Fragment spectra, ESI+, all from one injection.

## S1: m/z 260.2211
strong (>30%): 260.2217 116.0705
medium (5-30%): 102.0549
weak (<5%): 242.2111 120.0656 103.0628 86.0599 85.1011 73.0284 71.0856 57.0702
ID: Ion C14H30NO3+, likely [M+H]+ of C14H29NO3; structure open. Estimated probability 0.90. Retention 4.8 min.
Fragment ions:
- 102.0549 C4H8NO2+
- 116.0705 C5H10NO2+
- 242.2111 C14H28NO2+ (H2O lost)
- 260.2217 C14H30NO3+ (precursor)

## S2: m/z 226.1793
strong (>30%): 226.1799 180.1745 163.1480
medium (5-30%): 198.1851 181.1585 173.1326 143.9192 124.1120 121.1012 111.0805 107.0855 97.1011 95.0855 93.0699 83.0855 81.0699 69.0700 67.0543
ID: The ion is C13H24NO2+. Estimated probability 1.00. Retention 4.8 min.
Fragment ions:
- 67.0543 C5H7+
- 69.0700 C5H9+
- 81.0699 C6H9+
- 83.0855 C6H11+
- 93.0699 C7H9+
- 95.0855 C7H11+
- 97.1011 C7H13+
- 107.0855 C8H11+
- 111.0805 C7H11O+
- 121.1012 C9H13+
- 124.1120 C8H14N+
- 163.1480 C12H19+ (CH5NO2 lost)
- 173.1326 C13H17+ (2 H2O + NH3 lost)
- 180.1745 C12H22N+ (CH2O2 lost)
- 181.1585 C12H21O+ (CH3NO lost)
- 198.1851 C12H24NO+ (CO lost)
- 226.1799 C13H24NO2+ (precursor)

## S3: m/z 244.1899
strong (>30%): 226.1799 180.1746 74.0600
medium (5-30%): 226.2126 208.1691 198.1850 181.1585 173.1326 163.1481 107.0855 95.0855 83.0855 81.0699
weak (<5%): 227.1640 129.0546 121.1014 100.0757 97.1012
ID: Ion C13H26NO3+, likely [M+H]+ of C13H25NO3; structure open. Likely class: Fatty Acyls. Estimated probability 0.97. Retention 4.8 min.
Fragment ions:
- 74.0600 C3H8NO+
- 81.0699 C6H9+
- 83.0855 C6H11+
- 95.0855 C7H11+
- 97.1012 C7H13+
- 107.0855 C8H11+
- 121.1014 C9H13+
- 163.1481 C12H19+ (CH7NO3 lost)
- 173.1326 C13H17+ (H9NO3 lost)
- 180.1746 C12H22N+ (CH2O2 + H2O lost)
- 181.1585 C12H21O+ (CH5NO2 lost)
- 198.1850 C12H24NO+ (CH2O2 lost)
- 208.1691 C13H22NO+ (2 H2O lost)
- 226.1799 C13H24NO2+ (H2O lost)
Structure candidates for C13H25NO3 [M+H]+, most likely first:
- 13-amino-13-oxotridecanoic acid, NC(=O)CCCCCCCCCCCC(=O)O (in silico): 21%
- something else: 79%

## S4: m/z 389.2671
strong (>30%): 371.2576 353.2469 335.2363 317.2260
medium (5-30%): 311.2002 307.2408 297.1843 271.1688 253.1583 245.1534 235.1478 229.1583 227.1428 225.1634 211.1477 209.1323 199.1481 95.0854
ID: The ion is C24H37O4+. Likely class: Steroids and steroid derivatives. Estimated probability 1.00. Retention 5.2 min.
Fragment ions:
- 95.0854 C7H11+
- 199.1481 C15H19+
- 209.1323 C16H17+
- 211.1477 C16H19+
- 225.1634 C17H21+
- 227.1428 C16H19O+
- 229.1583 C16H21O+
- 245.1534 C16H21O2+
- 271.1688 C18H23O2+
- 311.2002 C21H27O2+ (C3H10O2 lost)
- 317.2260 C24H29+ (H8O4 lost)
- 335.2363 C24H31O+ (3 H2O lost)
- 353.2469 C24H33O2+ (2 H2O lost)
- 371.2576 C24H35O3+ (H2O lost)

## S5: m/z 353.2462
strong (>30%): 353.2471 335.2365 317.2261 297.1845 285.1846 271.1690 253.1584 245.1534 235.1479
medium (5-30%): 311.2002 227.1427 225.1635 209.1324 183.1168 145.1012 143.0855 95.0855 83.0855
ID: The ion is C24H33O2+. Likely class: Steroids and steroid derivatives. Estimated probability 0.99. Retention 5.2 min.
Fragment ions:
- 83.0855 C6H11+
- 95.0855 C7H11+
- 143.0855 C11H11+
- 145.1012 C11H13+
- 183.1168 C14H15+
- 209.1324 C16H17+
- 225.1635 C17H21+
- 227.1427 C16H19O+
- 235.1479 C18H19+
- 245.1534 C16H21O2+
- 253.1584 C18H21O+
- 271.1690 C18H23O2+ (C6H10 lost)
- 285.1846 C19H25O2+ (C5H8 lost)
- 297.1845 C20H25O2+ (C4H8 lost)
- 311.2002 C21H27O2+ (C3H6 lost)
- 317.2261 C24H29+ (2 H2O lost)
- 335.2365 C24H31O+ (H2O lost)
- 353.2471 C24H33O2+ (precursor)

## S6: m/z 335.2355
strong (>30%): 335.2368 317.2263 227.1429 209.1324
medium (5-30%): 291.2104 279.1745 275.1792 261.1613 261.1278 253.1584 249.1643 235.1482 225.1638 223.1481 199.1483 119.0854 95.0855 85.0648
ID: Best ion formula, uncertain: C24H31O+. May be an in-source fragment. Estimated probability 0.85. Retention 5.2 min.
Fragment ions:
- 85.0648 C5H9O+
- 95.0855 C7H11+
- 119.0854 C9H11+
- 199.1483 C15H19+
- 209.1324 C16H17+
- 223.1481 C17H19+
- 225.1638 C17H21+
- 227.1429 C16H19O+
- 235.1482 C18H19+
- 249.1643 C19H21+ (C5H10O lost)
- 253.1584 C18H21O+ (C6H10 lost)
- 275.1792 C21H23+ (C3H8O lost)
- 279.1745 C20H23O+ (C4H8 lost)
- 291.2104 C22H27+ (C2H4O lost)
- 317.2263 C24H29+ (H2O lost)
- 335.2368 C24H31O+ (precursor)

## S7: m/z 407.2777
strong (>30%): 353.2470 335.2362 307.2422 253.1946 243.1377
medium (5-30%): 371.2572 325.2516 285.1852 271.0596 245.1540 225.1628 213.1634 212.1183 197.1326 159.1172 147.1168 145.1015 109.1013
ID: [M+H]+ of C24H38O5. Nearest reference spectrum 3-alpha-7-beta-12-keto, C(CC(=O)O)C(C)C1CCC2C3C(O)CC4CC(O)CCC4(C)C3CC(=O)C12C; the fit is partial, so an isomer is as likely. Belongs to Lipids and lipid-like molecules / Steroids and steroid derivatives. Retention 5.3 min.
Fragment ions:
- 109.1013 C8H13+
- 145.1015 C11H13+
- 147.1168 C11H15+
- 159.1172 C12H15+
- 197.1326 C15H17+
- 213.1634 C16H21+
- 245.1540 C16H21O2+
- 307.2422 C23H31+
- 325.2516 C23H33O+ (CH6O4 lost)
- 335.2362 C24H31O+ (H8O4 lost)
- 353.2470 C24H33O2+ (3 H2O lost)
- 371.2572 C24H35O3+ (2 H2O lost)

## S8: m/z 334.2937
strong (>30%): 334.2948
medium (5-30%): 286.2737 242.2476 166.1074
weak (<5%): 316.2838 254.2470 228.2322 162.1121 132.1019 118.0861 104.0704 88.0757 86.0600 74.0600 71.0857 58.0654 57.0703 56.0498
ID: The ion is C18H40NO4+. Likely class: Organonitrogen compounds. Estimated probability 0.99. Retention 5.4 min.
Fragment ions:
- 58.0654 C3H8N+
- 74.0600 C3H8NO+
- 86.0600 C4H8NO+
- 88.0757 C4H10NO+
- 104.0704 C4H10NO2+
- 132.1019 C6H14NO2+
- 162.1121 C7H16NO3+
- 166.1074 C6H16NO4+
- 242.2476 C15H32NO+ (C3H8O3 lost)
- 286.2737 C17H36NO2+ (CH4O2 lost)
- 316.2838 C18H38NO3+ (H2O lost)
- 334.2948 C18H40NO4+ (precursor)

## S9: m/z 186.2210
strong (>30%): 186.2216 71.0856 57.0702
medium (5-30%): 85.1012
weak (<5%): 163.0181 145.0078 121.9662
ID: The ion is C12H28N+. Likely class: Organonitrogen compounds. Estimated probability 1.00. Retention 5.4 min.
Fragment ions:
- 57.0702 C4H9+
- 71.0856 C5H11+
- 85.1012 C6H13+
- 186.2216 C12H28N+ (precursor)

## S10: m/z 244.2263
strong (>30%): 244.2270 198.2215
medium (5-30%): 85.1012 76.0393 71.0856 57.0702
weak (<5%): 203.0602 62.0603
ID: C14H29NO2, [M+H]+, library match (level 2). SMILES CCCCCCCCCCCCNCC(=O)O The spectrum does not place double bonds or branches. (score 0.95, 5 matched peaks). Retention 5.5 min.
Fragment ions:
- 57.0702 C4H9+
- 71.0856 C5H11+
- 76.0393 C2H6NO2+
- 85.1012 C6H13+
- 198.2215 C13H28N+ (CH2O2 lost)
- 244.2270 C14H30NO2+ (precursor)

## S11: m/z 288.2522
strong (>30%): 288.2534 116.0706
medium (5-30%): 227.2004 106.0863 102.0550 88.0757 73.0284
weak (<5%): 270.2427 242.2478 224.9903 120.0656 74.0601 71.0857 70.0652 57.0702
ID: Ion C16H34NO3+, likely [M+H]+ of C16H33NO3; structure open. Likely class: Carboxylic acids and derivatives. Estimated probability 0.86. Retention 5.5 min.
Fragment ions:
- 57.0702 C4H9+
- 70.0652 C4H8N+
- 71.0857 C5H11+
- 73.0284 C3H5O2+
- 88.0757 C4H10NO+
- 102.0550 C4H8NO2+
- 106.0863 C4H12NO2+
- 116.0706 C5H10NO2+
- 120.0656 C4H10NO3+
- 227.2004 C14H27O2+ (C2H7NO lost)
- 242.2478 C15H32NO+ (CH2O2 lost)
- 270.2427 C16H32NO2+ (H2O lost)
- 288.2534 C16H34NO3+ (precursor)

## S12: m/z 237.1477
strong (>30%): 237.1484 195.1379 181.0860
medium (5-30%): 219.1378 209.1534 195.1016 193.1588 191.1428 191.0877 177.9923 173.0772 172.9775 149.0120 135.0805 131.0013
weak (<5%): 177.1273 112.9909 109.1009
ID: The ion is C14H21O3+. Estimated probability 0.99. Retention 5.5 min.
Fragment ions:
- 109.1009 C8H13+
- 135.0805 C9H11O+
- 177.1273 C12H17O+ (C2H4O2 lost)
- 181.0860 C10H13O3+ (C4H8 lost)
- 191.1428 C13H19O+ (CH2O2 lost)
- 193.1588 C13H21O+ (CO2 lost)
- 195.1016 C11H15O3+ (C3H6 lost)
- 195.1379 C12H19O2+ (C2H2O lost)
- 209.1534 C13H21O2+ (CO lost)
- 219.1378 C14H19O2+ (H2O lost)
- 237.1484 C14H21O3+ (precursor)

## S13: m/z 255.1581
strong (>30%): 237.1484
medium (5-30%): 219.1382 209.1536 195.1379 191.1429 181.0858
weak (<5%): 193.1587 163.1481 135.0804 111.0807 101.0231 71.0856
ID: Ion C14H23O4+, likely [M+H]+ of C14H22O4; structure open. Estimated probability 0.96. Retention 5.5 min.
Fragment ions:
- 135.0804 C9H11O+
- 181.0858 C10H13O3+ (C4H10O lost)
- 191.1429 C13H19O+ (CH2O2 + H2O lost)
- 195.1379 C12H19O2+ (C2H4O2 lost)
- 209.1536 C13H21O2+ (CH2O2 lost)
- 219.1382 C14H19O2+ (2 H2O lost)
- 237.1484 C14H21O3+ (H2O lost)

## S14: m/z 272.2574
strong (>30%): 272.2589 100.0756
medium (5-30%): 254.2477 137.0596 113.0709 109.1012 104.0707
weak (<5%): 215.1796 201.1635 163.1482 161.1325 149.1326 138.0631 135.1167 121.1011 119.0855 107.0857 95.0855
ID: Ion C16H34NO2+, likely [M+H]+ of C16H33NO2; structure open. Estimated probability 0.82. Retention 5.6 min.
Fragment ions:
- 95.0855 C7H11+
- 100.0756 C5H10NO+
- 104.0707 C4H10NO2+
- 107.0857 C8H11+
- 109.1012 C8H13+
- 119.0855 C9H11+
- 121.1011 C9H13+
- 135.1167 C10H15+
- 149.1326 C11H17+
- 254.2477 C16H32NO+ (H2O lost)
- 272.2589 C16H34NO2+ (precursor)

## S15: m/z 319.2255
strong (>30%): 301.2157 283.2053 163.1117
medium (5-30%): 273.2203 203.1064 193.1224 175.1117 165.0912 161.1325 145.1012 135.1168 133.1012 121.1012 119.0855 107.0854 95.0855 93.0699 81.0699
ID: The ion is C20H31O3+. Estimated probability 1.00. Retention 5.6 min.
Fragment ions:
- 81.0699 C6H9+
- 93.0699 C7H9+
- 95.0855 C7H11+
- 107.0854 C8H11+
- 119.0855 C9H11+
- 121.1012 C9H13+
- 133.1012 C10H13+
- 135.1168 C10H15+
- 145.1012 C11H13+
- 161.1325 C12H17+
- 163.1117 C11H15O+
- 165.0912 C10H13O2+
- 175.1117 C12H15O+
- 193.1224 C12H17O2+
- 203.1064 C13H15O2+
- 273.2203 C19H29O+ (CH2O2 lost)
- 283.2053 C20H27O+ (2 H2O lost)
- 301.2157 C20H29O2+ (H2O lost)

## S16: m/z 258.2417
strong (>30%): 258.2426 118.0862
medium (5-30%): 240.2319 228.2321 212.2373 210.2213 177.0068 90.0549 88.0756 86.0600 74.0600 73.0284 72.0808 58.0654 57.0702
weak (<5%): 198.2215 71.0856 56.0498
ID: The ion is C15H32NO2+. Estimated probability 0.98. Retention 5.6 min.
Fragment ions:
- 56.0498 C3H6N+
- 57.0702 C4H9+
- 58.0654 C3H8N+
- 71.0856 C5H11+
- 72.0808 C4H10N+
- 73.0284 C3H5O2+
- 74.0600 C3H8NO+
- 86.0600 C4H8NO+
- 88.0756 C4H10NO+
- 90.0549 C3H8NO2+
- 118.0862 C5H12NO2+
- 198.2215 C13H28N+ (C2H4O2 lost)
- 210.2213 C14H28N+ (CH4O2 lost)
- 212.2373 C14H30N+ (CH2O2 lost)
- 228.2321 C14H30NO+ (CH2O lost)
- 240.2319 C15H30NO+ (H2O lost)
- 258.2426 C15H32NO2+ (precursor)

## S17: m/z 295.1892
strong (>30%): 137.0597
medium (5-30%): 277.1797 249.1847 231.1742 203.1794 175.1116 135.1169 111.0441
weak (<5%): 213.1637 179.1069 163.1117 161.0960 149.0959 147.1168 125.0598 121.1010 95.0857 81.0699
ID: Ion C17H27O4+, likely [M+H]+ of C17H26O4; structure open. Estimated probability 0.85. Retention 5.6 min.
Fragment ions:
- 81.0699 C6H9+
- 111.0441 C6H7O2+
- 121.1010 C9H13+
- 125.0598 C7H9O2+
- 135.1169 C10H15+
- 137.0597 C8H9O2+
- 147.1168 C11H15+
- 149.0959 C10H13O+
- 161.0960 C11H13O+
- 175.1116 C12H15O+
- 203.1794 C15H23+ (C2H4O4 lost)
- 213.1637 C16H21+ (CH6O4 lost)
- 231.1742 C16H23O+ (CH2O2 + H2O lost)
- 249.1847 C16H25O2+ (CH2O2 lost)
- 277.1797 C17H25O3+ (H2O lost)

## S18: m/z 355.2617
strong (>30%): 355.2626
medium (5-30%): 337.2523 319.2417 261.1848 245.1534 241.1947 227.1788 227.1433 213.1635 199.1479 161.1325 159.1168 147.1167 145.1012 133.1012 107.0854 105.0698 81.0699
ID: The ion is C24H35O2+. Likely class: Steroids and steroid derivatives. Estimated probability 1.00. Retention 5.6 min.
Fragment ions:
- 81.0699 C6H9+
- 105.0698 C8H9+
- 107.0854 C8H11+
- 133.1012 C10H13+
- 145.1012 C11H13+
- 147.1167 C11H15+
- 159.1168 C12H15+
- 161.1325 C12H17+
- 199.1479 C15H19+
- 213.1635 C16H21+
- 227.1433 C16H19O+
- 227.1788 C17H23+
- 241.1947 C18H25+
- 245.1534 C16H21O2+
- 261.1848 C17H25O2+ (C7H10 lost)
- 319.2417 C24H31+ (2 H2O lost)
- 337.2523 C24H33O+ (H2O lost)
- 355.2626 C24H35O2+ (precursor)

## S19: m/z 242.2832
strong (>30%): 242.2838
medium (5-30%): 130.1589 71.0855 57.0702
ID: The ion is C16H36N+. Likely class: Organonitrogen compounds. Estimated probability 1.00. Retention 5.6 min.
Fragment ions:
- 57.0702 C4H9+
- 71.0855 C5H11+
- 130.1589 C8H20N+
- 242.2838 C16H36N+ (precursor)

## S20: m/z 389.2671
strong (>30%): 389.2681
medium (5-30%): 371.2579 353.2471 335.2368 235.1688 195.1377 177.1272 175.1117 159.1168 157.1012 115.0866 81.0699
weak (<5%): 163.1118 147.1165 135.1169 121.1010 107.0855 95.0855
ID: The ion is C24H37O4+. Likely class: Steroids and steroid derivatives. Estimated probability 1.00. Retention 5.7 min.
Fragment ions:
- 81.0699 C6H9+
- 95.0855 C7H11+
- 107.0855 C8H11+
- 121.1010 C9H13+
- 135.1169 C10H15+
- 147.1165 C11H15+
- 157.1012 C12H13+
- 159.1168 C12H15+
- 163.1118 C11H15O+
- 175.1117 C12H15O+
- 177.1272 C12H17O+
- 195.1377 C12H19O2+
- 235.1688 C15H23O2+
- 335.2368 C24H31O+ (3 H2O lost)
- 353.2471 C24H33O2+ (2 H2O lost)
- 371.2579 C24H35O3+ (H2O lost)
- 389.2681 C24H37O4+ (precursor)
Structure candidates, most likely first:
- CC(CCC(=O)O)C1CCC2C3C(=O)C(O)C4CC(O)CCC4(C)C3CCC12C as [M+H-H2O]+: 30%
- 9(11),(5beta)-Cholenic acid-3alpha-ol-12-one, CC(CCC(=O)O)C1CCC2C3CCC4CC(O)CCC4(C)C3=CC(=O)C12C as [M+H]+: 7%
- 3beta-Hydroxy-11-oxo-5beta-chol-8-en-24-oic Acid, CC(CCC(=O)O)C1CCC2C3=C(C(=O)CC21C)C1(C)CCC(O)CC1CC3 as [M+H]+: 5%
- 3,6-Diketocholanic acid, CC(CCC(=O)O)C1CCC2C3CC(=O)C4CC(=O)CCC4(C)C3CCC12C as [M+H]+: 4%
- something else: 54%

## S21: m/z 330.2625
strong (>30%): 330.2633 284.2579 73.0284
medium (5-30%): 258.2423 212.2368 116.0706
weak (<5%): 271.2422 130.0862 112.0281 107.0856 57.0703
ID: The ion is C18H36NO4+. Likely class: Carboxylic acids and derivatives. Estimated probability 0.96. Retention 5.8 min.
Fragment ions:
- 73.0284 C3H5O2+
- 116.0706 C5H10NO2+
- 212.2368 C14H30N+
- 258.2423 C15H32NO2+ (C3H4O2 lost)
- 284.2579 C17H34NO2+ (CH2O2 lost)
- 330.2633 C18H36NO4+ (precursor)

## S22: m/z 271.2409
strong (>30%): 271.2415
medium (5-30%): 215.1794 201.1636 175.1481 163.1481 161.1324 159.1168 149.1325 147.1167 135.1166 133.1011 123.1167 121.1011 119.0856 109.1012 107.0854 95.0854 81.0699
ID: The ion is C20H31+. Estimated probability 1.00. Retention 5.8 min.
Fragment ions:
- 81.0699 C6H9+
- 95.0854 C7H11+
- 107.0854 C8H11+
- 109.1012 C8H13+
- 119.0856 C9H11+
- 121.1011 C9H13+
- 123.1167 C9H15+
- 133.1011 C10H13+
- 135.1166 C10H15+
- 147.1167 C11H15+
- 149.1325 C11H17+
- 159.1168 C12H15+
- 161.1324 C12H17+
- 163.1481 C12H19+
- 175.1481 C13H19+ (C7H12 lost)
- 201.1636 C15H21+ (C5H10 lost)
- 215.1794 C16H23+ (C4H8 lost)
- 271.2415 C20H31+ (precursor)

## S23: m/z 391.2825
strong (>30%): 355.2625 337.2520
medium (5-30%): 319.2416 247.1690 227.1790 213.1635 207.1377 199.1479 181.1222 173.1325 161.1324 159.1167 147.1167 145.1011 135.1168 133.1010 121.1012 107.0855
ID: Ion C24H39O4+, likely [M+H]+ of C24H38O4; structure open. Likely class: Steroids and steroid derivatives. Estimated probability 0.79. Retention 5.9 min.
Fragment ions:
- 107.0855 C8H11+
- 121.1012 C9H13+
- 133.1010 C10H13+
- 135.1168 C10H15+
- 145.1011 C11H13+
- 147.1167 C11H15+
- 159.1167 C12H15+
- 161.1324 C12H17+
- 173.1325 C13H17+
- 181.1222 C11H17O2+
- 199.1479 C15H19+
- 207.1377 C13H19O2+
- 213.1635 C16H21+
- 227.1790 C17H23+
- 247.1690 C16H23O2+
- 319.2416 C24H31+ (H8O4 lost)
- 337.2520 C24H33O+ (3 H2O lost)
- 355.2625 C24H35O2+ (2 H2O lost)
Structure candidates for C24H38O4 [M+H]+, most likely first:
- CC(CCC(=O)O)C1CCC2C3CC(=O)C4CC(O)CCC4(C)C3CCC12C: 9%
- 3beta,7beta-Dihydroxychol-5-en-24-oic Acid, CC(CCC(=O)O)C1CCC2C3C(O)C=C4CC(O)CCC4(C)C3CCC12C: 5%
- something else: 86%

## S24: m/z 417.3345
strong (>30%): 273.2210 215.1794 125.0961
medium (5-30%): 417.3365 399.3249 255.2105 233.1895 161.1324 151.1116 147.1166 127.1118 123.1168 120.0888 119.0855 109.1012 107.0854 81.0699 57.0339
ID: The ion is C27H45O3+. Estimated probability 1.00. Retention 5.9 min.
Fragment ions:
- 57.0339 C3H5O+
- 81.0699 C6H9+
- 107.0854 C8H11+
- 109.1012 C8H13+
- 119.0855 C9H11+
- 123.1168 C9H15+
- 125.0961 C8H13O+
- 127.1118 C8H15O+
- 147.1166 C11H15+
- 151.1116 C10H15O+
- 161.1324 C12H17+
- 215.1794 C16H23+
- 233.1895 C16H25O+
- 255.2105 C19H27+
- 273.2210 C19H29O+
- 399.3249 C27H43O2+ (H2O lost)
- 417.3365 C27H45O3+ (precursor)

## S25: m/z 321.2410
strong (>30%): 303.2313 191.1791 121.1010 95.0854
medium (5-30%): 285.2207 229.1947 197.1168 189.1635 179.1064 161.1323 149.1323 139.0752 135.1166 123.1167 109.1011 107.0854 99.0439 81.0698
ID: Ion C20H33O3+, likely [M+H]+ of C20H32O3; structure open. Estimated probability 0.83. Retention 6.0 min.
Fragment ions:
- 81.0698 C6H9+
- 95.0854 C7H11+
- 99.0439 C5H7O2+
- 107.0854 C8H11+
- 109.1011 C8H13+
- 121.1010 C9H13+
- 123.1167 C9H15+
- 135.1166 C10H15+
- 139.0752 C8H11O2+
- 149.1323 C11H17+
- 161.1323 C12H17+
- 179.1064 C11H15O2+
- 189.1635 C14H21+
- 191.1791 C14H23+
- 197.1168 C11H17O3+
- 229.1947 C17H25+ (C3H8O3 lost)
- 285.2207 C20H29O+ (2 H2O lost)
- 303.2313 C20H31O2+ (H2O lost)

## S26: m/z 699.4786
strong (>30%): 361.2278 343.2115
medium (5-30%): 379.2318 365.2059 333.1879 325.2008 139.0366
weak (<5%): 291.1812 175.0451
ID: No annotation. Retention 6.0 min.

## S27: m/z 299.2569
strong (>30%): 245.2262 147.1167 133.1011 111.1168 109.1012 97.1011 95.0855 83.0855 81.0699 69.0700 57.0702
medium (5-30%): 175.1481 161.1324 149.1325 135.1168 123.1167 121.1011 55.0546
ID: The ion is C18H35O3+. Estimated probability 1.00. Retention 6.0 min.
Fragment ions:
- 55.0546 C4H7+
- 57.0702 C4H9+
- 69.0700 C5H9+
- 81.0699 C6H9+
- 83.0855 C6H11+
- 95.0855 C7H11+
- 97.1011 C7H13+
- 109.1012 C8H13+
- 111.1168 C8H15+
- 121.1011 C9H13+
- 123.1167 C9H15+
- 133.1011 C10H13+
- 135.1168 C10H15+
- 147.1167 C11H15+
- 149.1325 C11H17+
- 161.1324 C12H17+
- 245.2262 C18H29+ (3 H2O lost)

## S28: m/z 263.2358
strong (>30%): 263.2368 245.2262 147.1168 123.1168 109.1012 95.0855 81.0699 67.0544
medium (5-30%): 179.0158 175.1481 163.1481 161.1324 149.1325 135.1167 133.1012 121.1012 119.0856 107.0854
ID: The ion is C18H31O+. Likely class: Fatty Acyls. Estimated probability 1.00. Retention 6.0 min.
Fragment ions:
- 67.0544 C5H7+
- 81.0699 C6H9+
- 95.0855 C7H11+
- 107.0854 C8H11+
- 109.1012 C8H13+
- 119.0856 C9H11+
- 121.1012 C9H13+
- 123.1168 C9H15+
- 133.1012 C10H13+
- 135.1167 C10H15+
- 147.1168 C11H15+
- 149.1325 C11H17+
- 161.1324 C12H17+
- 163.1481 C12H19+
- 175.1481 C13H19+ (C5H12O lost)
- 245.2262 C18H29+ (H2O lost)
- 263.2368 C18H31O+ (precursor)

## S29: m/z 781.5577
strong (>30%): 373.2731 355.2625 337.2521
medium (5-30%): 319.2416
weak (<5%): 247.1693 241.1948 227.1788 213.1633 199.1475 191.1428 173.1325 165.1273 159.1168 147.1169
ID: The ion is C48H77O8+. Likely class: Steroids and steroid derivatives. Estimated probability 1.00. Retention 6.1 min.
Fragment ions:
- 319.2416 C24H31+
- 337.2521 C24H33O+
- 355.2625 C24H35O2+
- 373.2731 C24H37O3+

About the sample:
Species: Ursus arctos
Acquired on: Q Exactive
Run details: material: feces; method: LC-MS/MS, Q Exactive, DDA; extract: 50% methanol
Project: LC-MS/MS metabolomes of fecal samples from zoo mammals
Tags: Feces
